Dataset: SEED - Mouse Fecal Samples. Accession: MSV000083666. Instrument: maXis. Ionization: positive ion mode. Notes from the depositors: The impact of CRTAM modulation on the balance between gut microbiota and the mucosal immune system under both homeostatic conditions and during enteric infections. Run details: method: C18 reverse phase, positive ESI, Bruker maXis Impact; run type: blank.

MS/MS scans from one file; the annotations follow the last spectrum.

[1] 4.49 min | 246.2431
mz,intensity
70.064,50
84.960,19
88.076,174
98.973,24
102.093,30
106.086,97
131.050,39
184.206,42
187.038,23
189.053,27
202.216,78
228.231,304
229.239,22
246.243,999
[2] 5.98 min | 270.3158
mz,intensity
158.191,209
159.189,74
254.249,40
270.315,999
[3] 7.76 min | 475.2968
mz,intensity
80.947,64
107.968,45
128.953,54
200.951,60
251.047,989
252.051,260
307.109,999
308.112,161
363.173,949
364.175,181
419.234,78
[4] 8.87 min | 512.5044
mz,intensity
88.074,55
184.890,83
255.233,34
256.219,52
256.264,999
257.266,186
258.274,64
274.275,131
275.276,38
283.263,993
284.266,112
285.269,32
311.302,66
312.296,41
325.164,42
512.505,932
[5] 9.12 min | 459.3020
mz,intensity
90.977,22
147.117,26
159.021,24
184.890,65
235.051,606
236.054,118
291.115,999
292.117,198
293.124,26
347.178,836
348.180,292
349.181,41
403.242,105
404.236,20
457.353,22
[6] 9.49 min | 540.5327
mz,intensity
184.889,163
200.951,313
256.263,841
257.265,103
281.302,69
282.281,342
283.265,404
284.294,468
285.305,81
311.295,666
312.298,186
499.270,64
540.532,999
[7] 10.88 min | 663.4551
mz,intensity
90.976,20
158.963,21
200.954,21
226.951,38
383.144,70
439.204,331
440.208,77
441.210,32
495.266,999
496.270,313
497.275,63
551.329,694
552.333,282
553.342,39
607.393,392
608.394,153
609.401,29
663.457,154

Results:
1 (246.2431): The ion is C14H32NO2+. (p = 1.00).
Peak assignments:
- 184.206 C12H26N+ (C2H6O2 lost)
- 202.216 C12H28NO+ (C2H4O lost)
- 228.231 C14H30NO+ (H2O lost)
- 246.243 precursor
2 (270.3158): The ion is C18H40N+. Likely class: Organonitrogen compounds. (p = 0.97).
Peak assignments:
- 158.191 C10H24N+ (C8H16 lost)
- 270.315 precursor
3 (475.2968): Likely formula C28H43O4P ([M+H]+, ion C28H44O4P+). Likely class: Organic phosphoric acids and derivatives.
Peak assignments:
- 307.109 C16H20O4P+ (C12H24 lost)
- 363.173 C20H28O4P+ (C8H16 lost)
- 419.234 C24H36O4P+ (C4H8 lost)
Candidates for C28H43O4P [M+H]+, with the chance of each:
- bis(2,4-ditert-butylphenyl) hydrogen phosphate, CC(C)(C)c1ccc(OP(=O)(O)Oc2ccc(C(C)(C)C)cc2C(C)(C)C)c(C(C)(C)C)c1 0.30
- bis(2,6-ditert-butylphenyl) hydrogen phosphate, CC(C)(C)c1cccc(C(C)(C)C)c1OP(=O)(O)Oc1c(C(C)(C)C)cccc1C(C)(C)C 0.07
- CC(C)(C)CC(C)(C)c1ccc(OP(=O)(O)Oc2ccc(C(C)(C)CC(C)(C)C)cc2)cc1 0.04
- bis(3,5-ditert-butylphenyl) hydrogen phosphate, CC(C)(C)c1cc(OP(=O)(O)Oc2cc(C(C)(C)C)cc(C(C)(C)C)c2)cc(C(C)(C)C)c1 0.03
- not listed 0.56
4 (512.5044): The ion is C32H66NO3+.
Peak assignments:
- 88.074 C4H10NO+
- 256.264 C16H34NO+
- 274.275 C16H36NO2+
- 283.263 C18H35O2+
- 512.505 precursor
5 (459.3020): Likely formula C28H43O3P ([M+H]+, ion C28H44O3P+).
Peak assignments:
- 291.115 C16H20O3P+ (C12H24 lost)
- 347.178 C20H28O3P+ (C8H16 lost)
- 403.242 C24H36O3P+ (C4H8 lost)
Candidates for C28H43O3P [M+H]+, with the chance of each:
- bis(2,4-ditert-butylphenyl) hydrogen phosphite, CC(C)(C)c1ccc(OP(O)Oc2ccc(C(C)(C)C)cc2C(C)(C)C)c(C(C)(C)C)c1 0.49
- bis(3,5-ditert-butylphenyl) hydrogen phosphite, CC(C)(C)c1cc(OP(O)Oc2cc(C(C)(C)C)cc(C(C)(C)C)c2)cc(C(C)(C)C)c1 0.03
- bis(3,4-ditert-butylphenyl) hydrogen phosphite, CC(C)(C)c1ccc(OP(O)Oc2ccc(C(C)(C)C)c(C(C)(C)C)c2)cc1C(C)(C)C 0.03
- not listed 0.45
6 (540.5327): The ion is C34H70NO3+.
Peak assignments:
- 256.263 C16H34NO+
- 282.281 C18H36NO+
- 284.294 C18H38NO+
- 311.295 C20H39O2+
- 540.532 precursor
7 (663.4551): Neutral formula C42H63O4P ([M+H]+); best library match Tris(2,4-di-tert-butylphenyl)phosphate, SMILES CC(C)(C)c1ccc(OP(=O)(Oc2ccc(C(C)(C)C)cc2C(C)(C)C)Oc2ccc(C(C)(C)C)cc2C(C)(C)C)c(C(C)(C)C)c1.
Peak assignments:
- 439.204 C26H32O4P+
- 495.266 C30H40O4P+ (C12H24 lost)
- 551.329 C34H48O4P+ (C8H16 lost)
- 607.393 C38H56O4P+ (C4H8 lost)
- 609.401 C38H58O4P+ (C4H6 lost)
- 663.457 precursor
